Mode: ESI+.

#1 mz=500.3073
131.070: 100 <C6H11O3+>
59.050: 76 <C3H7O+>
103.075: 16 <C5H11O2+>
103.039: 8 <C4H7O3+>
132.074: 4
351.943: 4
417.083: 4
239.966: 4
152.006: 3
91.890: 3
156.834: 3
182.977: 3
234.865: 3
236.289: 3
192.176: 3
60.053: 3
133.086: 3
54.933: 3
Assignment: Likely formula C22H42O11 ([M+NH4]+, ion C22H46NO11+). RT 207 s.

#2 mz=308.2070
57.034: 100 <C3H5O+>
59.050: 36 <C3H7O+>
157.122: 24 <C9H17O2+>
117.055: 18 <C5H9O3+>
80.948: 11
128.107: 9
99.081: 9 <C6H11O+>
279.143: 8
245.782: 8
81.070: 8 <C6H9+>
236.001: 8
57.071: 6 <C4H9+>
76.004: 6
Assignment: Likely formula C14H26O6 ([M+NH4]+, ion C14H30NO6+). RT 208 s.

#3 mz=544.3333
131.070: 100 <C6H11O3+>
59.050: 95 <C3H7O+>
103.075: 15 <C5H11O2+>
103.039: 8 <C4H7O3+>
132.074: 7
117.091: 6 <C6H13O2+>
233.869: 5
89.060: 4 <C4H9O2+>
370.444: 4
457.937: 4
205.935: 4
93.971: 4
90.977: 3
58.049: 3
74.958: 3
Assignment: Likely formula C24H46O12 ([M+NH4]+, ion C24H50NO12+). RT 209 s.

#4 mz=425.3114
59.050: 100 <C3H7O+>
117.091: 18 <C6H13O2+>
57.034: 11 <C3H5O+>
175.133: 10 <C9H19O3+>
220.935: 6
90.977: 6
89.060: 5 <C4H9O2+>
115.075: 5 <C6H11O2+>
288.922: 4
96.922: 4
194.085: 4
206.768: 3
279.789: 3
92.903: 3
129.082: 3
188.089: 3
134.140: 3
Assignment: Best structure, with high confidence: PPG (7), CC(O)COC(C)COC(C)COC(C)COC(C)COC(C)COC(C)CO (C21H44O8, [M+H]+). RT 210 s.
Ranked candidates for C21H44O8 [M+H]+: PPG (7), CC(O)COC(C)COC(C)COC(C)COC(C)COC(C)COC(C)CO (94%); none of these (6%)

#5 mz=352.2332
57.034: 100 <C3H5O+>
103.039: 33 <C4H7O3+>
157.122: 33 <C9H17O2+>
59.050: 26 <C3H7O+>
80.948: 26
99.081: 21 <C6H11O+>
87.044: 21 <C4H7O2+>
90.977: 19
115.075: 18 <C6H11O2+>
158.964: 13
195.123: 9 <C8H19O5+>
81.070: 8 <C6H9+>
166.089: 7
62.943: 7
168.912: 6
333.386: 6
69.070: 6 <C5H9+>
58.037: 6
75.990: 5
73.876: 5
71.049: 5 <C4H7O+>
Assignment: Likely formula C16H30O7 ([M+NH4]+, ion C16H34NO7+). RT 210 s.

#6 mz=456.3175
131.070: 100 <C6H11O3+>
59.050: 88 <C3H7O+>
103.076: 13 <C5H11O2+>
117.091: 6 <C6H13O2+>
132.074: 5
57.034: 5 <C3H5O+>
189.112: 3
73.029: 3
247.156: 3
93.883: 3
175.133: 3
419.516: 3
122.065: 2
299.713: 2
410.073: 2
371.212: 2
187.918: 2
222.979: 2
61.036: 2
131.936: 2
Assignment: Likely formula C21H42O9 ([M+NH4]+, ion C21H46NO9+). RT 211 s.
Ranked candidates for C21H42O9 [M+NH4]+: CC(O)COC(C)COC(C)COC(C)COC(C)COC(C)COC(C)C(=O)O (in silico) (15%); CC(O)COC(C)COC(C)COC(C)COC(C)COC(C)COCCC(=O)O (5%); none of these (80%)

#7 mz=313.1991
313.199: 100 <precursor>
85.029: 20 <C4H5O2+>
80.948: 7
271.152: 6 <C12H24NaO5+>
119.086: 6 <C9H11+>
135.117: 5 <C10H15+>
177.092: 4
234.000: 4
94.857: 4
150.049: 4
141.972: 4
300.704: 4
251.219: 4
246.867: 4
135.081: 4 <C9H11O+>
97.065: 3 <C6H9O+>
Assignment: Likely formula C15H30O5 ([M+Na]+, ion C15H30NaO5+). This ion alone may not settle the call. RT 219 s.

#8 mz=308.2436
57.034: 100 <C3H5O+>
157.123: 25 <C9H17O2+>
59.050: 23 <C3H7O+>
99.081: 13 <C6H11O+>
115.075: 13 <C6H11O2+>
291.217: 10 <C15H31O5+>
81.070: 5 <C6H9+>
117.091: 4 <C6H13O2+>
58.037: 4
101.096: 3
97.065: 3
292.220: 3
158.126: 3
Assignment: Likely formula C15H30O5 ([M+NH4]+, ion C15H34NO5+). RT 220 s.
Ranked candidates for C15H30O5 [M+NH4]+: C=CCOCC(C)OCC(C)OCC(C)OCC(C)O (44%); 2-[2-[2-(2-prop-2-enoxypropoxy)propoxy]propoxy]propan-1-ol, C=CCOC(C)COC(C)COC(C)COC(C)CO (9%); CC1COC(C)COC(C)COC(C)COC(C)CO1 (in silico) (3%); none of these (44%)

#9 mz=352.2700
57.034: 100 <C3H5O+>
157.123: 40 <C9H17O2+>
59.050: 37 <C3H7O+>
80.948: 35
90.977: 16
115.075: 14 <C6H11O2+>
99.080: 13 <C6H11O+>
158.964: 11
216.923: 10
335.243: 8 <C17H35O6+>
197.028: 7
165.076: 6 <C6H13O5+>
81.070: 6 <C6H9+>
262.095: 6
158.126: 5
143.973: 5
103.859: 5
58.037: 5
87.081: 5 <C5H11O+>
50.029: 4
Assignment: Likely formula C17H34O6 ([M+NH4]+, ion C17H38NO6+). RT 222 s.

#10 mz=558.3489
59.050: 100 <C3H7O+>
131.070: 94 <C6H11O3+>
103.076: 18 <C5H11O2+>
103.039: 13 <C4H7O3+>
132.074: 8
89.060: 6 <C4H9O2+>
352.293: 4
379.778: 4
395.258: 4
179.202: 4
73.029: 3
313.055: 3
Assignment: Likely formula C25H48O12 ([M+NH4]+, ion C25H52NO12+). RT 224 s.
Ranked candidates for C25H48O12 [M+NH4]+: CCOC(=O)CCOCCOCCOCCOCCOCCOCCOCCOCC(=O)OC(C)(C)C (6%); CCOC(=O)COCCOCCOCCOCCOCCOCCOCCOCCC(=O)OC(C)(C)C (in silico) (5%); none of these (89%)

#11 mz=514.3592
59.050: 100 <C3H7O+>
131.070: 95 <C6H11O3+>
103.075: 13 <C5H11O2+>
117.091: 10 <C6H13O2+>
132.074: 5
133.086: 4
175.133: 3
189.112: 3
60.053: 3
430.151: 3
379.394: 2
107.937: 2
188.207: 2
188.810: 2
85.059: 2
57.034: 2
140.875: 2
Assignment: Likely formula C24H48O10 ([M+NH4]+, ion C24H52NO10+). RT 228 s.
Ranked candidates for C24H48O10 [M+NH4]+: CC(O)COC(C)COC(C)COC(C)COC(C)COC(C)COC(C)COC(C)C(=O)O (in silico) (16%); CC(O)COC(C)COC(C)COC(C)C(=O)OC(C)COC(C)COC(C)COC(C)CO (8%); CC(O)COC(C)COC(C)COC(C)COC(C)COC(C)COC(C)COCCC(=O)O (4%); none of these (72%)

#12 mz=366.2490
57.034: 100 <C3H5O+>
157.122: 39 <C9H17O2+>
59.050: 23 <C3H7O+>
99.081: 18 <C6H11O+>
117.055: 15 <C5H9O3+>
115.075: 13 <C6H11O2+>
90.977: 5
81.070: 5 <C6H9+>
117.091: 5 <C6H13O2+>
58.037: 4
158.126: 4
84.110: 3
231.151: 3
177.986: 3
247.210: 3
54.990: 3
316.675: 3
51.913: 2
Assignment: Likely formula C17H32O7 ([M+NH4]+, ion C17H36NO7+). RT 233 s.

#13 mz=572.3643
131.070: 100 <C6H11O3+>
59.050: 89 <C3H7O+>
103.075: 15 <C5H11O2+>
117.055: 8 <C5H9O3+>
132.074: 6
117.091: 5 <C6H13O2+>
60.053: 4
89.060: 4
189.112: 4
115.075: 3
73.029: 2
175.133: 2
85.065: 2
133.086: 2
Assignment: Likely formula C26H50O12 ([M+NH4]+, ion C26H54NO12+). RT 238 s.

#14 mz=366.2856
57.034: 100 <C3H5O+>
157.122: 29 <C9H17O2+>
59.050: 28 <C3H7O+>
115.075: 15 <C6H11O2+>
99.081: 14 <C6H11O+>
117.091: 6 <C6H13O2+>
81.070: 5 <C6H9+>
349.259: 5 <C18H37O6+>
101.096: 4
58.037: 4
97.065: 4
158.126: 3
175.133: 2
Assignment: Likely formula C18H36O6 ([M+NH4]+, ion C18H40NO6+). RT 240 s.
Ranked candidates for C18H36O6 [M+NH4]+: C=CCOCC(C)OCC(C)OCC(C)OCC(C)OCC(C)O (38%); C=CCOC(C)COC(C)COC(C)COC(C)COC(C)CO (17%); CC1COC(C)COC(C)COC(C)COC(C)COC(C)CO1 (16%); none of these (29%)

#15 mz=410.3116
57.034: 100 <C3H5O+>
59.050: 55 <C3H7O+>
157.123: 49 <C9H17O2+>
99.080: 24 <C6H11O+>
115.076: 20 <C6H11O2+>
80.948: 12
117.091: 11 <C6H13O2+>
393.284: 11 <C20H41O7+>
201.206: 8
371.720: 8
267.810: 8
103.039: 7 <C4H7O3+>
133.086: 7 <C6H13O3+>
336.324: 7
117.877: 7
81.070: 7 <C6H9+>
369.832: 7
197.237: 7
279.300: 7
101.954: 7
273.236: 7
Assignment: Likely formula C20H40O7 ([M+NH4]+, ion C20H44NO7+). RT 242 s.
Ranked candidates for C20H40O7 [M+NH4]+: C=COC(C)COC(C)COC(C)COC(C)COC(C)COC(C)CO (5%); C=COCC(C)OCC(C)OCC(C)OCC(C)OCC(C)OCC(C)O (4%); C=CCOCC(C)OCC(C)OCC(C)OCC(C)OCC(C)OCCO (in silico) (3%); none of these (88%)

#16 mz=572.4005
131.070: 100 <C6H11O3+>
59.050: 99 <C3H7O+>
103.075: 15 <C5H11O2+>
132.074: 7
117.091: 7 <C6H13O2+>
189.112: 3
60.053: 3
175.133: 3
115.075: 3
Assignment: Likely formula C27H54O11 ([M+NH4]+, ion C27H58NO11+). RT 244 s.
Ranked candidates for C27H54O11 [M+NH4]+: CC(O)COC(C)COC(C)COC(C)COC(C)COC(C)COC(C)COC(C)COC(C)C(=O)O (in silico) (10%); CC(O)COC(C)COC(C)COC(C)C(=O)OC(C)COC(C)COC(C)COC(C)COC(C)CO (8%); CC(O)COC(C)COC(C)COC(C)COC(C)COC(C)COC(C)COC(C)COCCC(=O)O (7%); none of these (75%)

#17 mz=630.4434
131.070: 100 <C6H11O3+>
59.050: 80 <C3H7O+>
103.076: 13 <C5H11O2+>
117.091: 8 <C6H13O2+>
132.074: 6
57.034: 3
175.133: 3
60.053: 3
189.113: 2
89.060: 2
73.029: 2
296.191: 2
584.223: 2
Assignment: Likely formula C30H60O12 ([M+NH4]+, ion C30H64NO12+). RT 258 s.
Ranked candidates for C30H60O12 [M+NH4]+: CC(O)COC(C)COC(C)COC(C)COC(C)COC(C)COC(C)COC(C)COC(C)COC(C)C(=O)O (in silico) (11%); CC(O)COC(C)COC(C)COC(C)COC(C)COC(C)COC(C)COC(C)COC(C)COCCC(=O)O (4%); none of these (85%)

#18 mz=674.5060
59.050: 100 <C3H7O+>
117.091: 36 <C6H13O2+>
175.133: 13 <C9H19O3+>
57.034: 7 <C3H5O+>
115.076: 5 <C6H11O2+>
60.053: 3
233.175: 3
Assignment: Best structure, with high confidence: PPG (11), CC(O)COC(C)COC(C)COC(C)COC(C)COC(C)COC(C)COC(C)COC(C)COC(C)COC(C)CO (C33H68O12, [M+NH4]+). RT 271 s.
Ranked candidates for C33H68O12 [M+NH4]+: PPG (11), CC(O)COC(C)COC(C)COC(C)COC(C)COC(C)COC(C)COC(C)COC(C)COC(C)COC(C)CO (94%); none of these (6%)

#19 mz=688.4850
59.050: 100 <C3H7O+>
131.070: 95 <C6H11O3+>
103.075: 13 <C5H11O2+>
117.091: 10 <C6H13O2+>
132.074: 7
175.133: 5 <C9H19O3+>
89.060: 4 <C4H9O2+>
60.053: 3
304.139: 3
103.072: 3
189.112: 3
631.104: 3
639.525: 3
627.224: 2
237.871: 2
259.950: 2
248.240: 2
300.159: 2
476.584: 2
352.866: 2
57.034: 2
154.173: 2
327.932: 2
Assignment: Likely formula C33H66O13 ([M+NH4]+, ion C33H70NO13+). RT 273 s.
Ranked candidates for C33H66O13 [M+NH4]+: CC(O)COC(C)COC(C)COC(C)COC(C)COC(C)COC(C)COC(C)COC(C)COC(C)COC(C)C(=O)O (in silico) (10%); CC(O)COC(C)COC(C)COC(C)COC(C)COC(C)COC(C)COC(C)COC(C)COC(C)COCCC(=O)O (8%); none of these (82%)

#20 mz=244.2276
191.180: 100 <C14H23+>
227.201: 68 <C14H27O2+>
95.086: 61 <C7H11+>
151.148: 56 <C11H19+>
109.101: 44 <C8H13+>
149.133: 39 <C11H17+>
121.101: 36 <C9H13+>
123.117: 32 <C9H15+>
69.070: 30 <C5H9+>
135.117: 28
83.086: 21 <C6H11+>
192.183: 17
81.070: 17 <C6H9+>
99.081: 15 <C6H11O+>
228.204: 15
107.086: 15 <C8H11+>
139.112: 12
226.180: 12
127.112: 10 <C8H15O+>
85.065: 10 <C5H9O+>
227.128: 8
55.055: 8 <C4H7+>
125.096: 7 <C8H13O+>
107.967: 7
167.107: 7
169.086: 6
90.977: 6
97.101: 6 <C7H13+>
Assignment: Composition C14H30NO2+; not identified further. RT 280 s.

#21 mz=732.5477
59.050: 100 <C3H7O+>
117.091: 43 <C6H13O2+>
175.133: 19 <C9H19O3+>
57.034: 7 <C3H5O+>
233.175: 6 <C12H25O4+>
115.075: 6 <C6H11O2+>
60.053: 4
118.094: 2
Assignment: Best structure, with high confidence: PPG (12), CC(O)COC(C)COC(C)COC(C)COC(C)COC(C)COC(C)COC(C)COC(C)COC(C)COC(C)COC(C)CO (C36H74O13, [M+NH4]+). RT 284 s.
Ranked candidates for C36H74O13 [M+NH4]+: PPG (12), CC(O)COC(C)COC(C)COC(C)COC(C)COC(C)COC(C)COC(C)COC(C)COC(C)COC(C)COC(C)CO (95%); none of these (5%)

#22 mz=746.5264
59.050: 100 <C3H7O+>
131.070: 93 <C6H11O3+>
103.075: 14 <C5H11O2+>
117.091: 7 <C6H13O2+>
132.074: 5
189.113: 4 <C9H17O4+>
133.086: 4 <C6H13O3+>
57.034: 4 <C3H5O+>
60.053: 3
175.133: 3
226.013: 3
471.662: 3
502.168: 3
529.135: 3
627.202: 3
660.401: 3
471.489: 3
576.424: 3
506.782: 3
260.826: 3
265.716: 3
120.087: 2
168.052: 2
180.987: 2
270.865: 2
298.198: 2
69.992: 2
168.061: 2
Assignment: Likely formula C36H72O14 ([M+NH4]+, ion C36H76NO14+). Class: Organooxygen compounds. RT 286 s.
Ranked candidates for C36H72O14 [M+NH4]+: CC(O)COC(C)COC(C)COC(C)COC(C)COC(C)COC(C)COC(C)COC(C)COC(C)COC(C)COCCC(=O)O (15%); none of these (85%)

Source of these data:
Species: Homo sapiens
MS platform: Q Exactive
Study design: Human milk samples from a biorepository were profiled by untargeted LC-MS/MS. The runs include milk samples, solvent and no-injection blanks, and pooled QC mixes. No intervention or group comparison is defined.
Material: human milk
